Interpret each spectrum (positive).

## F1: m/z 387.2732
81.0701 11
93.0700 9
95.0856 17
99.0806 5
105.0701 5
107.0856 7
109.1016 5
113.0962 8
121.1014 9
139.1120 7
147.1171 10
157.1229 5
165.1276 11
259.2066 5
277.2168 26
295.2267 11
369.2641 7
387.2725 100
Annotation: Composition C21H39O6+; not identified further. Confidence 0.97. RT 9.7 min.

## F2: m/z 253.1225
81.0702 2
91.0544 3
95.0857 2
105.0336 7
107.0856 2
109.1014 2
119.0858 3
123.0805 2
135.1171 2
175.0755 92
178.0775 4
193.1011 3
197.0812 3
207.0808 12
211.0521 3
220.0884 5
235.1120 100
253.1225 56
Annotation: Fragment formulas: 235.1120 C17H15O+, 207.0808 C15H11O+, 175.0755 C11H11O2+, 105.0336 C7H5O+. Likely formula C17H16O2 ([M+H]+, ion C17H17O2+). Confidence 0.99. RT 9.8 min.

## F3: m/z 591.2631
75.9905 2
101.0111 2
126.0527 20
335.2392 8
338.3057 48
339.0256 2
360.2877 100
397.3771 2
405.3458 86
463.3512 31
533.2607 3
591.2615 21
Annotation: Unknown. RT 9.8 min.

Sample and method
Source given for the study: environmental samples
Mass spectrometer: Q Exactive
Preparation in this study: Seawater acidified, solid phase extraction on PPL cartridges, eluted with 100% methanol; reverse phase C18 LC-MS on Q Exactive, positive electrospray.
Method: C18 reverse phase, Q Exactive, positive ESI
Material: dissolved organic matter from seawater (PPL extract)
Extract: solid phase extraction (PPL), methanol
Data set: Lab ETNP 2017 and 2018
MassIVE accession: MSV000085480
